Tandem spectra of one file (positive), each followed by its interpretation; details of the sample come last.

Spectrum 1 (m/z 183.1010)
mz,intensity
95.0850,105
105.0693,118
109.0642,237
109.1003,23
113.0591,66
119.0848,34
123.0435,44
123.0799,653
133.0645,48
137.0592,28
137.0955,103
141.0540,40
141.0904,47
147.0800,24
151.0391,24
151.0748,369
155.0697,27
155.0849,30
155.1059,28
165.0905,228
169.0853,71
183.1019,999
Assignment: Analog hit: Vanylglycol | COc1cc(C(O)CO)ccc1O | [M+H-H2O]+ | delta +16.0313 | +CH4. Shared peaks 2, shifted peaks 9. Ion formula C10H15O3+. The link is tentative. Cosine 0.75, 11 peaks. Elutes at 4.4 min.
Fragment ions: 95.0850 = C7H11+ (loss of C3H4O3); 109.0642 = C7H9O+ (loss of C3H6O2); 123.0799 = C8H11O+ (loss of C2H4O2); 137.0592 = C8H9O2+ (loss of C2H6O); 137.0955 = C9H13O+ (loss of CH2O2); 141.0904 = C8H13O2+ (loss of C2H2O); 151.0748 = C9H11O2+ (loss of CH4O); 165.0905 = C10H13O2+ (loss of H2O); 169.0853 = C9H13O3+ (loss of CH2); 183.1019 = C10H15O3+ (precursor)

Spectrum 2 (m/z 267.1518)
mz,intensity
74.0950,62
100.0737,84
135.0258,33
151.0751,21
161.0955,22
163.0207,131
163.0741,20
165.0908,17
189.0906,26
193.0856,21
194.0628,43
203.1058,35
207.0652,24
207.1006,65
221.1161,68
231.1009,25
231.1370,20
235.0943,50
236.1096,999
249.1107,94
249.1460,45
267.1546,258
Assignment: Ion C14H23N2OS+, likely [M+H]+ of C14H22N2OS; structure open. (p = 0.96). Elutes at 4.3 min.
Fragment ions: 194.0628 = C10H12NOS+ (loss of C4H11N); 236.1096 = C13H18NOS+ (loss of CH5N); 267.1546 = C14H23N2OS+ (precursor)

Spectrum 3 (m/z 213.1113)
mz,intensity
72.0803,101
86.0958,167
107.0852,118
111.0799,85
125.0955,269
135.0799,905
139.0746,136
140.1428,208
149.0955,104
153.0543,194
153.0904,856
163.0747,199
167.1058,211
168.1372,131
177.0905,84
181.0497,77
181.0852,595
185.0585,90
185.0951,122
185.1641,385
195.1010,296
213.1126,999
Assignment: C11H17O4+ fits the precursor and fragments; [M+H]+ of C11H16O4. Structure not assigned. Elutes at 4.2 min.
Fragment ions: 107.0852 = C8H11+; 111.0799 = C7H11O+; 125.0955 = C8H13O+ (loss of C3H4O3); 135.0799 = C9H11O+ (loss of C2H6O3); 139.0746 = C8H11O2+ (loss of C3H6O2); 149.0955 = C10H13O+ (loss of CH2O2 + H2O); 153.0543 = C8H9O3+ (loss of C3H8O); 153.0904 = C9H13O2+ (loss of C2H4O2); 163.0747 = C10H11O2+ (loss of CH6O2); 167.1058 = C10H15O2+ (loss of CH2O2); 177.0905 = C11H13O2+ (loss of 2 H2O); 181.0852 = C10H13O3+ (loss of CH4O); 195.1010 = C11H15O3+ (loss of H2O); 213.1126 = C11H17O4+ (precursor)

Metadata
Source given for the study: environmental samples
Instrument: LTQ Orbitrap Elite
Material: sea spray aerosol on filter
Study: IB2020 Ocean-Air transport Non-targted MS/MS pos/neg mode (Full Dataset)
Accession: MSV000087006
